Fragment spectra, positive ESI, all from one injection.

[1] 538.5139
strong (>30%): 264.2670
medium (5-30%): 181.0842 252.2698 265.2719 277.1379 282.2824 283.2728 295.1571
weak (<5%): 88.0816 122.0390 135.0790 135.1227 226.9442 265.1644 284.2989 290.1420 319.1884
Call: ceramide; Cer 18:1;O2/16:0; C34H67NO3; [M+H]+. RT = 719 s.
Assigned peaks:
- 252.2698 C17H34N+
- 264.2670 C18H34N+

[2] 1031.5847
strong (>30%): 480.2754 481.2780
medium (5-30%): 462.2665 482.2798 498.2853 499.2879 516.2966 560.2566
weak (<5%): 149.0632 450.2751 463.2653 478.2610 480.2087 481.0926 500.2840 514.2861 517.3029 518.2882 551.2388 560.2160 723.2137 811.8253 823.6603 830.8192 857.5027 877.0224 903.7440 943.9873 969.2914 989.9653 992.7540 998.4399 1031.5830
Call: The ion is C52H91N2O14S2+. (p = 0.94). RT = 259 s.
Structure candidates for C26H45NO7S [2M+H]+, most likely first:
- taurohyocholic acid, CC(CCC(=O)NCCS(=O)(=O)O)C1CCC2C3C(O)C(O)C4CC(O)CCC4(C)C3CCC12C, p=0.30
- Taurocholic acid, CC(CCC(=O)NCCS(=O)(=O)O)C1CCC2C3C(O)CC4CC(O)CCC4(C)C3CC(O)C12C, p=0.10
- not listed, p=0.60

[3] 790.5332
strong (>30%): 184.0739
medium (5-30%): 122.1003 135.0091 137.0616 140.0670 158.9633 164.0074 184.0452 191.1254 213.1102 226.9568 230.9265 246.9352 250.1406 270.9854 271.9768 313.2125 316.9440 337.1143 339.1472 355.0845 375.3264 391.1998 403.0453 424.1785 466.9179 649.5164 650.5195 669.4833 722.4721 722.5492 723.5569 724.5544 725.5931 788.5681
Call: Tentative composition C45H77NO8P+. (p = 0.76). RT = 630 s.
Assigned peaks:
- 313.2125 C14H34O5P+
- 375.3264 C25H43O2+
- 669.4833 C38H70O7P+
- 722.4721 C40H69NO8P+

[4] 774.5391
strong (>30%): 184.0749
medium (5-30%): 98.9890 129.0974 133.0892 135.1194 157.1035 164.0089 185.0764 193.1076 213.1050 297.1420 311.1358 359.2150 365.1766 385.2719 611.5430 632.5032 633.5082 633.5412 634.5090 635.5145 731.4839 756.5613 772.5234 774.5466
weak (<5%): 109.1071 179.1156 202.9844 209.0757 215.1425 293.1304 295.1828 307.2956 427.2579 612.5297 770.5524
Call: Tentative composition C45H77NO7P+. Class: Glycerophospholipids. (p = 0.76). RT = 593 s.
Assigned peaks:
- 215.1425 C15H19O+
- 293.1304 C16H22O3P+
- 365.1766 C23H25O4+
- 611.5430 C41H71O3+
- 635.5145 C39H72O4P+
- 731.4839 C42H70NO7P+•
- 774.5466 precursor

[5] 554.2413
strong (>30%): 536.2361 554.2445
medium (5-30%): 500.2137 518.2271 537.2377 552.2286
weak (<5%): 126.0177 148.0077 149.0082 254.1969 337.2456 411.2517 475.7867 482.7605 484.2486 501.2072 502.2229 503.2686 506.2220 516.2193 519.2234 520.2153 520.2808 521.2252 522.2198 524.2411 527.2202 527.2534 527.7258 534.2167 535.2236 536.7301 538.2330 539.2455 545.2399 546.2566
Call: Precursor ion composition C26H30F2N9O3+; no structure assigned. RT = 261 s.
Assigned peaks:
- 500.2137 C26H24F2N9+
- 518.2271 C26H26F2N9O+
- 519.2234 C26H28FN8O3+
- 536.2361 C26H28F2N9O2+
- 554.2445 precursor

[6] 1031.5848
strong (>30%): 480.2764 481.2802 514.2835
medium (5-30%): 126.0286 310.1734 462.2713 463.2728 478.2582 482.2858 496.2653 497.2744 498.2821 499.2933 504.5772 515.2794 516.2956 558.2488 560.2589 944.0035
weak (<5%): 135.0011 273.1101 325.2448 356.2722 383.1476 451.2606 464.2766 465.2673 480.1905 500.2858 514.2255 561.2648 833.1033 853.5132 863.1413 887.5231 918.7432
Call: The ion is C52H91N2O14S2+. (p = 1.00). RT = 262 s

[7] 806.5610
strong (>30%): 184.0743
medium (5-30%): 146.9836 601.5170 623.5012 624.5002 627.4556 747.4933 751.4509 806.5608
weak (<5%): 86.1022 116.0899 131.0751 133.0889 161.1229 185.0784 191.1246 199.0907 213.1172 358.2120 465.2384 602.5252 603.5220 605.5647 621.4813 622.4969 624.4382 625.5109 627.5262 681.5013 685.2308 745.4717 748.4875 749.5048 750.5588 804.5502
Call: C46H81NO8P+; most likely C46H80NO8P as [M+H]+. No structure assigned. Class: Glycerophospholipids. (p = 0.92). RT = 556 s.
Assigned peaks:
- 146.9836 C4H4O4P+
- 601.5170 C39H69O4+
- 627.4556 C39H64O4P+
- 747.4933 C43H72O8P+
- 748.4875 C42H71NO8P+

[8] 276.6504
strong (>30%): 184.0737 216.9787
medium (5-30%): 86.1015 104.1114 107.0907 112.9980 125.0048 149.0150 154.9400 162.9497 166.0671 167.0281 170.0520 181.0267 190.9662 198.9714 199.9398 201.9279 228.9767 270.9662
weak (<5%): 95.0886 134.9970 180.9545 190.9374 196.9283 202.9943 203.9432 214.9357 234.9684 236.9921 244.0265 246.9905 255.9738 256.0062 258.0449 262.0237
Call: Unknown. RT = 395 s

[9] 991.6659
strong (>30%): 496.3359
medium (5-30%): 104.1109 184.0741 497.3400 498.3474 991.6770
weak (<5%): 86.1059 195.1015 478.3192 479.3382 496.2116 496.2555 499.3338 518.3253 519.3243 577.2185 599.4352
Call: The ion is C48H101N2O14P2+. (p = 0.98). RT = 397 s

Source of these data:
Sample origin: Mus musculus
Mass spectrometer: maXis 4G
Extract: methanol-water (7:3)
Material: blood
Treatment: PLT bile acid gavage
Project: Bile acids gavage experiment
Tags: bile acids, mice
